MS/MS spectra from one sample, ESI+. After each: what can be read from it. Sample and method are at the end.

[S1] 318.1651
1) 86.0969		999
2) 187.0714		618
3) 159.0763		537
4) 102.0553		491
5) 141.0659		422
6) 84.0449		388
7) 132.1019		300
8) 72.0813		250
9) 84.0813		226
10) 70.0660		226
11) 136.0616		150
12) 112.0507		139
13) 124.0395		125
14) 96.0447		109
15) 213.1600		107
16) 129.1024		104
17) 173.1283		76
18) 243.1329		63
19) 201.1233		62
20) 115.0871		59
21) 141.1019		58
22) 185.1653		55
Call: C13H24N3O6+; most likely C13H23N3O6 as [M+H]+. No structure assigned. (p = 0.96). Retention 1.1 min.
Peak formulas, by exact mass: 213.1600 C11H21N2O2+; 201.1233 C9H17N2O3+; 187.0714 C7H11N2O4+; 185.1653 C10H21N2O+; 173.1283 C8H17N2O2+; 159.0763 C6H11N2O3+; 141.1019 C7H13N2O+; 141.0659 C6H9N2O2+; 136.0616 C4H10NO4+; 132.1019 C6H14NO2+; 129.1024 C6H13N2O+; 124.0395 C6H6NO2+; 115.0871 C5H11N2O+; 112.0507 C4H6N3O+; 102.0553 C4H8NO2+; 96.0447 C5H6NO+; 86.0969 C5H12N+; 84.0813 C5H10N+; 84.0449 C4H6NO+; 72.0813 C4H10N+; 70.0660 C4H8N+

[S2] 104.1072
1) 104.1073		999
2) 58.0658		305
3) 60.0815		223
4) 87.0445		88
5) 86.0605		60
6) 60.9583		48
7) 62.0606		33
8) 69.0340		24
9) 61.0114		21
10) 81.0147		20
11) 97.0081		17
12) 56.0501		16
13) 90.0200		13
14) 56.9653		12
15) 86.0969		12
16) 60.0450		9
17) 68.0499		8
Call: Composition C5H14NO+; not identified further. Class: Organonitrogen compounds. (p = 0.98). Retention 1.1 min.
Peak formulas, by exact mass: 104.1073 C5H14NO+ (precursor); 62.0606 C2H8NO+; 60.0815 C3H10N+; 58.0658 C3H8N+; 56.0501 C3H6N+

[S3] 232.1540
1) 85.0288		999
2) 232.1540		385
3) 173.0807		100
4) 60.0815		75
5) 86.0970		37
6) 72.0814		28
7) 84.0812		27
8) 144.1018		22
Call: Lipid CAR 4:0 (C11H22NO4, [M]+), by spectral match. The spectrum gives chain length, not branching or attachment site. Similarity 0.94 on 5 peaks. Retention 1.1 min.
Peak formulas, by exact mass: 232.1540 C11H22NO4+ (precursor); 173.0807 C8H13O4+; 144.1018 C7H14NO2+; 85.0288 C4H5O2+; 60.0815 C3H10N+

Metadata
Organism or sample type: Golden Syrian hamster
Mass spectrometer: Q Exactive Plus
Health: uninfected
Method: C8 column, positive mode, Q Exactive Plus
Treatment: no antibiotics
Material: gut
Project: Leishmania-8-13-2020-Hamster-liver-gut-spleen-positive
